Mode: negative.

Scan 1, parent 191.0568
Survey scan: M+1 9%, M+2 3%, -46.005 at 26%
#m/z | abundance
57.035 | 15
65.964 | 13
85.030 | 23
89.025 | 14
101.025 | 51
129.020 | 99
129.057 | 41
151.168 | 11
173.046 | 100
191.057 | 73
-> The ion is C7H11O6-. Observed at 0.4 min. Energy setting: 30.
Assigned peaks: m/z 57.035 C3H5O-; m/z 85.030 C4H5O2-; m/z 89.025 C3H5O3-; m/z 101.025 C4H5O3- loss of C3H6O3; m/z 129.020 C5H5O4- loss of C2H6O2; m/z 129.057 C6H9O3- loss of CH2O3; m/z 173.046 C7H9O5- loss of H2O; m/z 191.057 C7H11O6- precursor

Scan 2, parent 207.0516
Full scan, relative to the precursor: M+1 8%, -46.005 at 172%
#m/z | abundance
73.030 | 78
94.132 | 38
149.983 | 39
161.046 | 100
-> The ion is C7H11O7-. Observed at 0.4 min. Energy setting: 30.
Assigned peaks: m/z 73.030 C3H5O2-; m/z 161.046 C6H9O5- loss of CH2O2

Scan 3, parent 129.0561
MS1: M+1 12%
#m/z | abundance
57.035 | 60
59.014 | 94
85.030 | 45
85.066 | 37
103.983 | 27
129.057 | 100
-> The ion is C6H9O3-. Observed at 0.4 min. Energy setting: 30.
Assigned peaks: m/z 57.035 C3H5O- loss of C3H4O2; m/z 59.014 C2H3O2- loss of C4H6O; m/z 85.030 C4H5O2- loss of C2H4O; m/z 85.066 C5H9O- loss of CO2; m/z 129.057 C6H9O3- precursor

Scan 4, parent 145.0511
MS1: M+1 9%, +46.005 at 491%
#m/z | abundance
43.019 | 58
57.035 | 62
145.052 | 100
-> The ion is C6H9O4-. Observed at 0.4 min. Energy setting: 30.
Assigned peaks: m/z 43.019 C2H3O-; m/z 57.035 C3H5O- loss of C3H4O3; m/z 145.052 C6H9O4- precursor

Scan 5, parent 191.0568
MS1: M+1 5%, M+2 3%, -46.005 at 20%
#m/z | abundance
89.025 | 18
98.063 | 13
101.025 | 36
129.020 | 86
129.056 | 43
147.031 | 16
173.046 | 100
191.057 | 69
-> The ion is C7H11O6-. Observed at 0.4 min. Energy setting: 30.
Assigned peaks: m/z 89.025 C3H5O3-; m/z 101.025 C4H5O3- loss of C3H6O3; m/z 129.020 C5H5O4- loss of C2H6O2; m/z 129.056 C6H9O3- loss of CH2O3; m/z 147.031 C5H7O5- loss of C2H4O; m/z 173.046 C7H9O5- loss of H2O; m/z 191.057 C7H11O6- precursor

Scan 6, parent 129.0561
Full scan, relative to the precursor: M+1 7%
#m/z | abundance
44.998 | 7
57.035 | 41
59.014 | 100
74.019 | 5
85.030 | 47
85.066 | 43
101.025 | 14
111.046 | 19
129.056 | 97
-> The ion is C6H9O3-. Observed at 0.5 min. Energy setting: 30.
Assigned peaks: m/z 44.998 CHO2- loss of C5H8O; m/z 57.035 C3H5O- loss of C3H4O2; m/z 59.014 C2H3O2- loss of C4H6O; m/z 85.030 C4H5O2- loss of C2H4O; m/z 85.066 C5H9O- loss of CO2; m/z 101.025 C4H5O3- loss of C2H4; m/z 111.046 C6H7O2- loss of H2O; m/z 129.056 C6H9O3- precursor

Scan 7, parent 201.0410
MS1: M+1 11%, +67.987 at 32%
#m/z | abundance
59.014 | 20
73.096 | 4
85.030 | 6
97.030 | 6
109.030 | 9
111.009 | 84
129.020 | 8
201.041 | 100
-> The ion is C8H9O6-. Observed at 0.5 min. Energy setting: 30.
Assigned peaks: m/z 59.014 C2H3O2-; m/z 85.030 C4H5O2-; m/z 97.030 C5H5O2-; m/z 109.030 C6H5O2- loss of C2H4O4; m/z 111.009 C5H3O3- loss of C3H6O3; m/z 129.020 C5H5O4- loss of C3H4O2; m/z 201.041 C8H9O6- precursor

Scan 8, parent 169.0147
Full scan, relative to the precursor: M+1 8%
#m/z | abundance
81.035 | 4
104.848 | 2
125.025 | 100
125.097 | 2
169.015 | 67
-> Likely formula C7H6O5 ([M-H]-, ion C7H5O5-). Observed at 0.5 min. Energy setting: 30.
Structure candidates for C7H6O5 [M-H]-, most likely first: Gallic acid, O=C(O)c1cc(O)c(O)c(O)c1: 0.30; Phloroglucinol carboxylic acid, O=C(O)c1c(O)cc(O)cc1O: 0.23; 4-hydroxy-2-methyl-6-oxopyran-3-carboxylic acid, Cc1oc(=O)cc(O)c1C(=O)O: 0.05; 2,3,5-Trihydroxybenzoic acid, O=C(O)c1cc(O)cc(O)c1O: 0.03; none of these: 0.39
Assigned peaks: m/z 81.035 C5H5O- loss of C2O4; m/z 125.025 C6H5O3- loss of CO2; m/z 169.015 C7H5O5- precursor

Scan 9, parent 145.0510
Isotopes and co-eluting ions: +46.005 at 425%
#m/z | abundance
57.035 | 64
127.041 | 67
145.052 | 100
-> The ion is C6H9O4-. Observed at 0.5 min. Energy setting: 30.
Assigned peaks: m/z 57.035 C3H5O- loss of C3H4O3; m/z 127.041 C6H7O3- loss of H2O; m/z 145.052 C6H9O4- precursor

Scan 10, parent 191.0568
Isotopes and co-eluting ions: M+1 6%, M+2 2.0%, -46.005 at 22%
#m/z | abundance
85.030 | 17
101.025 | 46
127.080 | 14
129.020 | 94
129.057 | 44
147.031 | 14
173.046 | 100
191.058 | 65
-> The ion is C7H11O6-. Observed at 0.5 min. Energy setting: 30.
Assigned peaks: m/z 85.030 C4H5O2-; m/z 101.025 C4H5O3- loss of C3H6O3; m/z 129.020 C5H5O4- loss of C2H6O2; m/z 129.057 C6H9O3- loss of CH2O3; m/z 147.031 C5H7O5- loss of C2H4O; m/z 173.046 C7H9O5- loss of H2O; m/z 191.058 C7H11O6- precursor

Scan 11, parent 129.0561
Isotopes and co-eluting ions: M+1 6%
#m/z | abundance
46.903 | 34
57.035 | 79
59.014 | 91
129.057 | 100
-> The ion is C6H9O3-. Observed at 0.5 min. Energy setting: 30.
Assigned peaks: m/z 57.035 C3H5O- loss of C3H4O2; m/z 59.014 C2H3O2- loss of C4H6O; m/z 129.057 C6H9O3- precursor

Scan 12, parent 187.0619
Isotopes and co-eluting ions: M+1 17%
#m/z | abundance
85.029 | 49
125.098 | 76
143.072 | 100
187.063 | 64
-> The ion is C8H11O5-. Observed at 0.6 min. Energy setting: 30.
Assigned peaks: m/z 85.029 C4H5O2-; m/z 143.072 C7H11O3- loss of CO2; m/z 187.063 C8H11O5- precursor

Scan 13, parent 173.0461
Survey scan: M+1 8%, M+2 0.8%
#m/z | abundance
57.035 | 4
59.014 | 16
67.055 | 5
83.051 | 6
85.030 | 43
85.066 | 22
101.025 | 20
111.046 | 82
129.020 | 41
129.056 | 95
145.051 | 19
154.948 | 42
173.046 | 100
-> The ion is C7H9O5-. Observed at 0.6 min. Energy setting: 30.
Assigned peaks: m/z 57.035 C3H5O-; m/z 59.014 C2H3O2-; m/z 67.055 C5H7-; m/z 83.051 C5H7O- loss of C2H2O4; m/z 85.030 C4H5O2- loss of C3H4O3; m/z 85.066 C5H9O- loss of C2O4; m/z 101.025 C4H5O3- loss of C3H4O2; m/z 111.046 C6H7O2- loss of CH2O3; m/z 129.020 C5H5O4- loss of C2H4O; m/z 129.056 C6H9O3- loss of CO2; m/z 145.051 C6H9O4- loss of CO; m/z 173.046 C7H9O5- precursor

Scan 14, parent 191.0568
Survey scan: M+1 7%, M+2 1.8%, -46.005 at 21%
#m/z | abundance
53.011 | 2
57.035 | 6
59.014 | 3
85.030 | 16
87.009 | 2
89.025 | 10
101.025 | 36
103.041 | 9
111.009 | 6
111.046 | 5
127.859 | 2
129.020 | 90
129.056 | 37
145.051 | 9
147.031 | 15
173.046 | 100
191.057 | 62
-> The ion is C7H11O6-. Observed at 0.6 min. Energy setting: 30.
Assigned peaks: m/z 57.035 C3H5O-; m/z 85.030 C4H5O2-; m/z 89.025 C3H5O3-; m/z 101.025 C4H5O3- loss of C3H6O3; m/z 103.041 C4H7O3- loss of C3H4O3; m/z 111.009 C5H3O3- loss of C2H8O3; m/z 111.046 C6H7O2- loss of CH4O4; m/z 129.020 C5H5O4- loss of C2H6O2; m/z 129.056 C6H9O3- loss of CH2O3; m/z 145.051 C6H9O4- loss of CH2O2; m/z 147.031 C5H7O5- loss of C2H4O; m/z 173.046 C7H9O5- loss of H2O; m/z 191.057 C7H11O6- precursor

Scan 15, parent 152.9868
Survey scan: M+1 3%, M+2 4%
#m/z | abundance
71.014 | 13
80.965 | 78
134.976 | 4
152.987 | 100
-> The ion is C3H5O5S-. Observed at 0.6 min. Energy setting: 30.
Assigned peaks: m/z 71.014 C3H3O2- loss of H2O3S; m/z 80.965 HO3S- loss of C3H4O2; m/z 134.976 C3H3O4S- loss of H2O; m/z 152.987 C3H5O5S- precursor

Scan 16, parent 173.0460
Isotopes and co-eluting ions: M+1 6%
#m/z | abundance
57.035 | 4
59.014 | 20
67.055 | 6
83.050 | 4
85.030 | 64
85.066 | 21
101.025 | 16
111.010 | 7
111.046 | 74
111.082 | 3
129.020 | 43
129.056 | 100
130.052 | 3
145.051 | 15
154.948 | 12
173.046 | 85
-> The ion is C7H9O5-. Observed at 0.6 min. Energy setting: 30.
Assigned peaks: m/z 57.035 C3H5O-; m/z 59.014 C2H3O2-; m/z 67.055 C5H7-; m/z 83.050 C5H7O- loss of C2H2O4; m/z 85.030 C4H5O2- loss of C3H4O3; m/z 85.066 C5H9O- loss of C2O4; m/z 101.025 C4H5O3- loss of C3H4O2; m/z 111.010 C5H3O3- loss of C2H6O2; m/z 111.046 C6H7O2- loss of CH2O3; m/z 129.020 C5H5O4- loss of C2H4O; m/z 129.056 C6H9O3- loss of CO2; m/z 145.051 C6H9O4- loss of CO; m/z 173.046 C7H9O5- precursor

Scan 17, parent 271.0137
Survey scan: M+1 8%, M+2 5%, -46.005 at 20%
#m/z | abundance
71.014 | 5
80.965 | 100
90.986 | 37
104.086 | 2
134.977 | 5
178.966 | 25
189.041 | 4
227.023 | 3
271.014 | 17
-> The ion is C7H11O9S-. Observed at 0.6 min. Energy setting: 30.
Assigned peaks: m/z 71.014 C3H3O2-; m/z 80.965 HO3S-; m/z 90.986 C2H3O2S-; m/z 134.977 C3H3O4S-; m/z 178.966 C4H3O6S- loss of C3H8O3; m/z 189.041 C7H9O6- loss of H2O3S; m/z 271.014 C7H11O9S- precursor

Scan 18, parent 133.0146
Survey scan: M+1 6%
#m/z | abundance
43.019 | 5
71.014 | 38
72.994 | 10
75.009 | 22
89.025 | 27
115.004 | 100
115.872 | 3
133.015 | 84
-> Putatively Malic acid (C4H6O5, [M-H]-): O=C(O)CC(O)C(=O)O. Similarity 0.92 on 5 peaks. Observed at 0.6 min. Energy setting: 30.
Assigned peaks: m/z 43.019 C2H3O- loss of C2H2O4; m/z 71.014 C3H3O2- loss of CH2O3; m/z 72.994 C2HO3- loss of C2H4O2; m/z 89.025 C3H5O3- loss of CO2; m/z 115.004 C4H3O4- loss of H2O; m/z 133.015 C4H5O5- precursor

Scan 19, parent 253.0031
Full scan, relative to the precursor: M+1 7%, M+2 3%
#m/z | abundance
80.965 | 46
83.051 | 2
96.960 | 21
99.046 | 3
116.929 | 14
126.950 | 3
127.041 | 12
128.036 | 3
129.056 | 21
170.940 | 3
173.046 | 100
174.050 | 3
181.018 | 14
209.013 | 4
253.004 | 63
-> Likely formula C7H10O8S ([M-H]-, ion C7H9O8S-). Observed at 0.7 min. Energy setting: 30.
Assigned peaks: m/z 80.965 HO3S-; m/z 96.960 HO4S-; m/z 127.041 C6H7O3-; m/z 129.056 C6H9O3-; m/z 173.046 C7H9O5- loss of SO3; m/z 181.018 C5H9O5S- loss of C2O3; m/z 209.013 C6H9O6S- loss of CO2; m/z 253.004 C7H9O8S- precursor

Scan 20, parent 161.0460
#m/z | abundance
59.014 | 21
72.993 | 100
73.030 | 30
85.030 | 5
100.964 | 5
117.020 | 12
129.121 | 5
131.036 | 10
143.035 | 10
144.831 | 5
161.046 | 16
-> The ion is C6H9O5-. Observed at 0.7 min. Energy setting: 30.
Assigned peaks: m/z 59.014 C2H3O2-; m/z 72.993 C2HO3- loss of C4H8O2; m/z 73.030 C3H5O2- loss of C3H4O3; m/z 85.030 C4H5O2- loss of C2H4O3; m/z 117.020 C4H5O4- loss of C2H4O; m/z 131.036 C5H7O4- loss of CH2O; m/z 143.035 C6H7O4- loss of H2O; m/z 161.046 C6H9O5- precursor

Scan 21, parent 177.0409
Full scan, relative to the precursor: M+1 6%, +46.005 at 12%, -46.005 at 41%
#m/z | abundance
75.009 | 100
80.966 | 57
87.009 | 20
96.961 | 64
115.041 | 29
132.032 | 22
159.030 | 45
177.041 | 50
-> The ion is C6H9O6-. Observed at 0.7 min. Energy setting: 30.
Assigned peaks: m/z 75.009 C2H3O3-; m/z 87.009 C3H3O3- loss of C3H6O3; m/z 115.041 C5H7O3- loss of CH2O3; m/z 159.030 C6H7O5- loss of H2O; m/z 177.041 C6H9O6- precursor

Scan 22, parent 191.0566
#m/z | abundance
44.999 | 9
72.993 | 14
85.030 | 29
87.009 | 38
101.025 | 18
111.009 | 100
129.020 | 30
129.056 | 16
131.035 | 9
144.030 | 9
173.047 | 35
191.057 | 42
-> The ion is C7H11O6-. Observed at 0.7 min. Energy setting: 30.
Assigned peaks: m/z 44.999 CHO2-; m/z 72.993 C2HO3-; m/z 85.030 C4H5O2-; m/z 87.009 C3H3O3-; m/z 101.025 C4H5O3- loss of C3H6O3; m/z 111.009 C5H3O3- loss of C2H8O3; m/z 129.020 C5H5O4- loss of C2H6O2; m/z 129.056 C6H9O3- loss of CH2O3; m/z 131.035 C5H7O4- loss of C2H4O2; m/z 173.047 C7H9O5- loss of H2O; m/z 191.057 C7H11O6- precursor

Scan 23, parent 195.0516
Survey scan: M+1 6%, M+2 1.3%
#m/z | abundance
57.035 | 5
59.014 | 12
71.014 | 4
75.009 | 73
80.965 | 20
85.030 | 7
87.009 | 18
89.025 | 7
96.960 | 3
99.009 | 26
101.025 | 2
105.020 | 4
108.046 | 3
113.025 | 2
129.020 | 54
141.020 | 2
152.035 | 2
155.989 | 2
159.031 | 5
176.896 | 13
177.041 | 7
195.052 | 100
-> [M-H]- of C6H12O7. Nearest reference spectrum Gluconic acid, O=C(O)C(O)C(O)C(O)C(O)CO; the fit is partial, so an isomer is as likely. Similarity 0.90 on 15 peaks. Observed at 0.7 min. Energy setting: 30.
Assigned peaks: m/z 57.035 C3H5O-; m/z 59.014 C2H3O2-; m/z 71.014 C3H3O2-; m/z 75.009 C2H3O3-; m/z 85.030 C4H5O2-; m/z 87.009 C3H3O3-; m/z 89.025 C3H5O3-; m/z 99.009 C4H3O3- loss of C2H8O4; m/z 101.025 C4H5O3- loss of C2H6O4; m/z 113.025 C5H5O3- loss of CH6O4; m/z 129.020 C5H5O4- loss of CH6O3; m/z 141.020 C6H5O4- loss of 3 H2O; m/z 159.031 C6H7O5- loss of 2 H2O; m/z 177.041 C6H9O6- loss of H2O; m/z 195.052 C6H11O7- precursor

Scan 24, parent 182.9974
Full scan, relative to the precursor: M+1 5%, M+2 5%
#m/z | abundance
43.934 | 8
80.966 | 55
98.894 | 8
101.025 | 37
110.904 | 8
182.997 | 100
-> The ion is C4H7O6S-. Observed at 0.7 min. Energy setting: 30.
Assigned peaks: m/z 80.966 HO3S-; m/z 101.025 C4H5O3- loss of H2O3S; m/z 182.997 C4H7O6S- precursor

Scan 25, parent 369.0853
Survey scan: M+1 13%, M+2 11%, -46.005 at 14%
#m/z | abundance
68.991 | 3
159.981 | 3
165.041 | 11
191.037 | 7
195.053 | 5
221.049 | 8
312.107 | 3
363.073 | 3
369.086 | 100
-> Unassigned. Observed at 0.7 min. Energy setting: 30.

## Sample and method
Mass spectrometer: Thermo Orbitrap Exploris 120
Treatment: thermophilic isolate inoculated, 55 C for 48 hours
Group: thermophile
Method: negative ion mode
Strain: isolate FR1
Material: sterilized milk culture
Run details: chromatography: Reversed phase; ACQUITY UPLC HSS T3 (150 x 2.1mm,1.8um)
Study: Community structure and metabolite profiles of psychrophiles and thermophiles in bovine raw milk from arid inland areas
